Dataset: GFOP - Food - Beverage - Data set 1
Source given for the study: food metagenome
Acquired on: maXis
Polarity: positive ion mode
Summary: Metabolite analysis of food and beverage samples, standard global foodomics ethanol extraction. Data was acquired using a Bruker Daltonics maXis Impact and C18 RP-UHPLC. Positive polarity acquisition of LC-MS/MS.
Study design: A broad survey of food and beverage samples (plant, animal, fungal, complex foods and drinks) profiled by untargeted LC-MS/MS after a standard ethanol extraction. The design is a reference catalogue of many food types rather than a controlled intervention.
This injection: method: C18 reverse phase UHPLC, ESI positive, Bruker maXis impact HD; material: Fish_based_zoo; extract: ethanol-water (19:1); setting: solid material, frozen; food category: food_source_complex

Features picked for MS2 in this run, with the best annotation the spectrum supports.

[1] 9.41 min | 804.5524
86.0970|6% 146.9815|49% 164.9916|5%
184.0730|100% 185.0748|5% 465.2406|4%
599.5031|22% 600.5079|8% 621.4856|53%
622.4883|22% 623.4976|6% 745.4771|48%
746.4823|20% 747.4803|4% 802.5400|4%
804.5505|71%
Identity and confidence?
Composition C44H80NNaO8P+; not identified further. Likely class: Glycerophospholipids. Estimated probability 0.98.
Annotated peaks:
- 86.0970 C5H12N+
- 146.9815 C2H5NaO4P+
- 164.9916 C2H7NaO5P+
- 465.2406 C25H38O6P+
- 745.4771 C41H71NaO8P+ (C3H9N lost)
- 804.5505 C44H80NNaO8P+ precursor

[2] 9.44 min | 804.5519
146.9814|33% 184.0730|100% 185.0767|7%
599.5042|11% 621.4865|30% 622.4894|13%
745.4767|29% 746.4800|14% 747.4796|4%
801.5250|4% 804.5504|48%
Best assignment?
Composition C44H80NNaO8P+; not identified further. Likely class: Glycerophospholipids. Estimated probability 0.98.
Annotated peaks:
- 146.9814 C2H5NaO4P+
- 599.5042 C39H67O4+
- 745.4767 C41H71NaO8P+ (C3H9N lost)
- 804.5504 C44H80NNaO8P+ precursor

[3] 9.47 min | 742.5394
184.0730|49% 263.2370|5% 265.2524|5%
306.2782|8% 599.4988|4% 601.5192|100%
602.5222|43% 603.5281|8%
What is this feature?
Composition C41H77NO8P+; not identified further. Likely class: Glycerophospholipids. Estimated probability 0.99.
Annotated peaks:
- 184.0730 C5H15NO4P+
- 263.2370 C18H31O+
- 265.2524 C18H33O+
- 306.2782 C20H36NO+
- 601.5192 C39H69O4+ (C2H8NO4P lost)

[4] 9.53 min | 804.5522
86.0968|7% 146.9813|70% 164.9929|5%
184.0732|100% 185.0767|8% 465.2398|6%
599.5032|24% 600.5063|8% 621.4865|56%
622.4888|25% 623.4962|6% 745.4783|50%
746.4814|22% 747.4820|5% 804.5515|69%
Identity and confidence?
Composition C44H80NNaO8P+; not identified further. Likely class: Glycerophospholipids. Estimated probability 0.98.
Annotated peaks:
- 86.0968 C5H12N+
- 146.9813 C2H5NaO4P+
- 164.9929 C2H7NaO5P+
- 465.2398 C25H38O6P+
- 745.4783 C41H71NaO8P+ (C3H9N lost)
- 804.5515 C44H80NNaO8P+ precursor

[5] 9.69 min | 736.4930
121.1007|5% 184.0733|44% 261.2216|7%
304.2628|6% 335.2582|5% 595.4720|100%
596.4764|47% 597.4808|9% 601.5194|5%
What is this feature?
Composition C41H71NO8P+; not identified further. Likely class: Glycerophospholipids. Estimated probability 1.00.
Annotated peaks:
- 121.1007 C9H13+
- 184.0733 C5H15NO4P+
- 261.2216 C18H29O+
- 304.2628 C20H34NO+
- 335.2582 C21H35O3+
- 595.4720 C39H63O4+ (C2H8NO4P lost)
- 601.5194 C39H69O4+ (C2H2NO4P lost)

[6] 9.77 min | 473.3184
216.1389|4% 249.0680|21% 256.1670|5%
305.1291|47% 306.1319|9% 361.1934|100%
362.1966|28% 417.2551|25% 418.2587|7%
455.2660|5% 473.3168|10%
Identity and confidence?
C29H46O3P+; most likely C29H45O3P as [M+H]+. No structure assigned. Likely class: Benzene and substituted derivatives. Estimated probability 0.93.
Annotated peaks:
- 249.0680 C13H14O3P+
- 305.1291 C17H22O3P+ (C12H24 lost)
- 361.1934 C21H30O3P+ (C8H16 lost)
- 417.2551 C25H38O3P+ (C4H8 lost)
- 473.3168 C29H46O3P+ precursor
Possible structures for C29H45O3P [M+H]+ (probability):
- 25% CC(C)(C)c1ccc(OP(C)(=O)Oc2ccc(C(C)(C)C)cc2C(C)(C)C)c(C(C)(C)C)c1
- 14% bis(2,4-ditert-butylphenyl) methyl phosphite, COP(Oc1ccc(C(C)(C)C)cc1C(C)(C)C)Oc1ccc(C(C)(C)C)cc1C(C)(C)C
- 11% Cc1cc(C(C)(C)C)c(OP(O)Oc2ccc(C(C)(C)C)cc2C(C)(C)C)c(C(C)(C)C)c1
- 50% something else

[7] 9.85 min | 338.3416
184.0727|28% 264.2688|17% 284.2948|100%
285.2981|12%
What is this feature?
Composition C22H44NO+; not identified further. Estimated probability 0.99.
Annotated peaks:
- 264.2688 C18H34N+ (C4H10O lost)
- 284.2948 C18H38NO+ (C4H6 lost)

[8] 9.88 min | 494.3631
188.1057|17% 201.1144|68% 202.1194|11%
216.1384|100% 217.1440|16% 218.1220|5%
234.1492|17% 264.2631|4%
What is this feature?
Unknown.

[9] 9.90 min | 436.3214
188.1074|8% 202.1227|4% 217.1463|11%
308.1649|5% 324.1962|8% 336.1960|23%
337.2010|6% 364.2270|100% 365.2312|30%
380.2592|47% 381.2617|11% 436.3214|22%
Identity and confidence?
No annotation.

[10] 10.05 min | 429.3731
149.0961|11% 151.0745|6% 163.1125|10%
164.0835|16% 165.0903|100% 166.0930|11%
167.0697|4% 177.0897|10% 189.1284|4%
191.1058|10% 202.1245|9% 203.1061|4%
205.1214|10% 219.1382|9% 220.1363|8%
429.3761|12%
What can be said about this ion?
Composition C29H49O2+; not identified further. Estimated probability 0.99.
Annotated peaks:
- 149.0961 C10H13O+
- 151.0745 C9H11O2+
- 163.1125 C11H15O+
- 164.0835 C10H12O2+•
- 165.0903 C10H13O2+
- 191.1058 C12H15O2+
- 203.1061 C13H15O2+
- 205.1214 C13H17O2+
- 219.1382 C14H19O2+
- 429.3761 C29H49O2+ precursor

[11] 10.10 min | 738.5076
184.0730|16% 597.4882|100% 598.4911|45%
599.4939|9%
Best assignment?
Composition C41H73NO8P+; not identified further. Likely class: Glycerophospholipids. Estimated probability 1.00.
Annotated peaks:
- 184.0730 C5H15NO4P+
- 597.4882 C39H65O4+ (C2H8NO4P lost)

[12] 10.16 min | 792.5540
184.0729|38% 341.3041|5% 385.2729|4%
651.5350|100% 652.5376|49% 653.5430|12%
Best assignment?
Composition C45H79NO8P+; not identified further. Likely class: Glycerophospholipids. Estimated probability 1.00.
Annotated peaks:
- 184.0729 C5H15NO4P+
- 341.3041 C21H41O3+
- 385.2729 C25H37O3+
- 651.5350 C43H71O4+ (C2H8NO4P lost)

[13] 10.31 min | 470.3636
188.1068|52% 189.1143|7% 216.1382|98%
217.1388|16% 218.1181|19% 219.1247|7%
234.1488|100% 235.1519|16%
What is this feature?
Formula C30H47NO3 ([M+H]+), rings plus double bonds: 8. No structure assigned.
Annotated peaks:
- 188.1068 C12H14NO+
- 216.1382 C14H18NO+
- 218.1181 C13H16NO2+
- 234.1488 C14H20NO2+

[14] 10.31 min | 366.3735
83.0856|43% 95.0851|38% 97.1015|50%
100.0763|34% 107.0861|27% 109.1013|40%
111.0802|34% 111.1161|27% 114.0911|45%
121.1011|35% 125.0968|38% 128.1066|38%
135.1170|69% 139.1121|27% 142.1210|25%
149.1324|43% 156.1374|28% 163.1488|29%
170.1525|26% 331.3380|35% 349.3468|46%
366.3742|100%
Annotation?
C24H48NO+; most likely C24H47NO as [M+H]+. No structure assigned. Likely class: Fatty Acyls. Estimated probability 0.94.
Annotated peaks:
- 83.0856 C6H11+
- 95.0851 C7H11+
- 97.1015 C7H13+
- 100.0763 C5H10NO+
- 107.0861 C8H11+
- 109.1013 C8H13+
- 111.0802 C7H11O+
- 111.1161 C8H15+
- 114.0911 C6H12NO+
- 121.1011 C9H13+
- 125.0968 C8H13O+
- 128.1066 C7H14NO+
- 135.1170 C10H15+
- 139.1121 C9H15O+
- 149.1324 C11H17+
- 156.1374 C9H18NO+
- 163.1488 C12H19+
- 349.3468 C24H45O+ (NH3 lost)
- 366.3742 C24H48NO+ precursor

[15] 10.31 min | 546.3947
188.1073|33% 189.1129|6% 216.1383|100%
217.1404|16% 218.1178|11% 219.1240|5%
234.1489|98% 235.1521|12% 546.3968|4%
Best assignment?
Unassigned.

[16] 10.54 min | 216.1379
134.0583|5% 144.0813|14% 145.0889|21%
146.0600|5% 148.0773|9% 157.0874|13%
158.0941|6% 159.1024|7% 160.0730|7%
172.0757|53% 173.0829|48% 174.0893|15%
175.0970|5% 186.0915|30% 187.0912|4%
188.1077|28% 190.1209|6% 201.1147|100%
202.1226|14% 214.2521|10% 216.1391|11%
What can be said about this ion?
Composition C14H18NO+; not identified further. Estimated probability 0.98.
Annotated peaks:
- 144.0813 C10H10N+ (C4H8O lost)
- 145.0889 C10H11N+•
- 146.0600 C9H8NO+ (C5H10 lost)
- 172.0757 C11H10NO+ (C3H8 lost)
- 173.0829 C11H11NO+•
- 186.0915 C12H12NO+ (C2H6 lost)
- 188.1077 C12H14NO+ (C2H4 lost)
- 201.1147 C13H15NO+•
- 202.1226 C13H16NO+ (CH2 lost)
- 216.1391 C14H18NO+ precursor

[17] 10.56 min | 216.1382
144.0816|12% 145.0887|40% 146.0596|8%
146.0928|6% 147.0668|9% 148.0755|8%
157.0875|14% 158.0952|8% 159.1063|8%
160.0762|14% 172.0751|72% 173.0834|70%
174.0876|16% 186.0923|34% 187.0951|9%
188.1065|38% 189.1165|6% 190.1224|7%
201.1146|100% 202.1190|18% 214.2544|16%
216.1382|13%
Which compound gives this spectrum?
Composition C14H18NO+; not identified further. Estimated probability 0.98.
Annotated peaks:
- 144.0816 C10H10N+ (C4H8O lost)
- 145.0887 C10H11N+•
- 146.0596 C9H8NO+ (C5H10 lost)
- 148.0755 C9H10NO+ (C5H8 lost)
- 160.0762 C10H10NO+ (C4H8 lost)
- 172.0751 C11H10NO+ (C3H8 lost)
- 173.0834 C11H11NO+•
- 188.1065 C12H14NO+ (C2H4 lost)
- 190.1224 C12H16NO+ (C2H2 lost)
- 201.1146 C13H15NO+•
- 216.1382 C14H18NO+ precursor

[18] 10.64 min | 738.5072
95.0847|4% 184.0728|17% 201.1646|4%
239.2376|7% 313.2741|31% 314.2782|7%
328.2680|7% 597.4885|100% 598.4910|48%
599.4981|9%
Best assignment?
Composition C41H73NO8P+; not identified further. Likely class: Glycerophospholipids. Estimated probability 1.00.
Annotated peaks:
- 95.0847 C7H11+
- 184.0728 C5H15NO4P+
- 201.1646 C15H21+
- 239.2376 C16H31O+
- 313.2741 C19H37O3+
- 597.4885 C39H65O4+ (C2H8NO4P lost)

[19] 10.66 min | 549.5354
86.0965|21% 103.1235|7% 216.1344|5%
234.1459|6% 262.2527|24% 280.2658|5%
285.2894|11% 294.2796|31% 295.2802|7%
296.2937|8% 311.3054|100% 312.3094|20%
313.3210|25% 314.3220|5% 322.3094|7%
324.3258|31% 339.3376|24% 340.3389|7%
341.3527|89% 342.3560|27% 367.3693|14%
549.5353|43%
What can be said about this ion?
Ion formula probably C35H69N2O2+. Estimated probability 0.75.
Annotated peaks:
- 86.0965 C5H12N+
- 103.1235 C5H15N2+
- 262.2527 C18H32N+
- 285.2894 C17H37N2O+
- 294.2796 C19H36NO+
- 296.2937 C19H38NO+
- 311.3054 C19H39N2O+
- 313.3210 C19H41N2O+
- 322.3094 C21H40NO+
- 324.3258 C21H42NO+
- 339.3376 C21H43N2O+
- 341.3527 C21H45N2O+
- 367.3693 C23H47N2O+ (C12H22O lost)
- 549.5353 C35H69N2O2+ precursor

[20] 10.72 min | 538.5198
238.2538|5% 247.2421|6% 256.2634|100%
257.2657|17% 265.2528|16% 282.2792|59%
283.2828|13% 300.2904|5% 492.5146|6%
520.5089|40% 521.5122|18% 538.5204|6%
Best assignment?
C34H68NO3+; most likely C34H67NO3 as [M+H]+. No structure assigned. Estimated probability 0.99.
Annotated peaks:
- 247.2421 C18H31+
- 256.2634 C16H34NO+
- 265.2528 C18H33O+
- 282.2792 C18H36NO+
- 300.2904 C18H38NO2+
- 492.5146 C33H66NO+ (CH2O2 lost)
- 520.5089 C34H66NO2+ (H2O lost)
- 538.5204 C34H68NO3+ precursor

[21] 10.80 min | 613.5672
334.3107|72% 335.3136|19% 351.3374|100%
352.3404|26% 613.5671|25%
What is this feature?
C40H73N2O2+; most likely C40H72N2O2 as [M+H]+. No structure assigned. Estimated probability 0.98.
Annotated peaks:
- 334.3107 C22H40NO+
- 351.3374 C22H43N2O+
- 613.5671 C40H73N2O2+ precursor
Possible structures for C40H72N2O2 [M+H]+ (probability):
- 46% CCCCCC=CCC=CCCCCCCCC(=O)NCCCCNC(=O)CCCCCCCC=CCC=CCCCCC
- 29% CCCCCC=CCC=CCCCCCCCC(=O)NCC(C)CNC(=O)CCCCCCCC=CCC=CCCCCC
- 25% something else

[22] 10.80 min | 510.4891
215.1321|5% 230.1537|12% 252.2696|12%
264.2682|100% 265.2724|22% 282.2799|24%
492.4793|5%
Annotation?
[M+H]+ of Cer 18:1;O2/14:0, C32H63NO3 (rule-based lipid annotation).
Annotated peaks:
- 264.2682 C18H34N+
- 282.2799 C18H36NO+
- 492.4793 C32H62NO2+ (H2O lost)

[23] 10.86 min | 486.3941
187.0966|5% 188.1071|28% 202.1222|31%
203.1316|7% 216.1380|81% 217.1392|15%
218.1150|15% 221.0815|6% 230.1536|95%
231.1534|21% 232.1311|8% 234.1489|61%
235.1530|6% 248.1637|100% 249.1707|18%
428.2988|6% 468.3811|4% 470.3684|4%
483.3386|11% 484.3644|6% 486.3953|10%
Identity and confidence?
Composition C31H52NO3+; not identified further. Estimated probability 0.90.
Annotated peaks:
- 188.1071 C12H14NO+
- 202.1222 C13H16NO+
- 216.1380 C14H18NO+
- 230.1536 C15H20NO+
- 234.1489 C14H20NO2+
- 248.1637 C15H22NO2+
- 486.3953 C31H52NO3+ precursor

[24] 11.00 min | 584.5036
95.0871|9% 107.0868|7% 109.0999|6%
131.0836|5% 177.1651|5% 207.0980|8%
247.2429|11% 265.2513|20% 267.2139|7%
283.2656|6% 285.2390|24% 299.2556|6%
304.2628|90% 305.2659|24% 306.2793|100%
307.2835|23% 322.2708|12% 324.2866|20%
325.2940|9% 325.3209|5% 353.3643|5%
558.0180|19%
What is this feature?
Unknown.

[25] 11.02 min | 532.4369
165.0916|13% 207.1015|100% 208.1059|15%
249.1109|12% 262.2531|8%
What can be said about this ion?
C33H58NO4+; most likely C33H54O4 as [M+NH4]+. No structure assigned. Estimated probability 0.96.
Annotated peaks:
- 165.0916 C10H13O2+
- 207.1015 C12H15O3+
- 262.2531 C18H32N+
Possible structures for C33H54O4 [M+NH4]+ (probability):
- 11% C=C(CCCC(C)CCCC(C)CCCC(C)C)CCc1c(C)c(OC(C)=O)c(C)c(C)c1OC(C)=O (in silico)
- 6% CCCCCCCCCCCCCCCCC(C)=CCc1c(C)c(OC(C)=O)c(C)c(C)c1OC(C)=O
- 83% something else
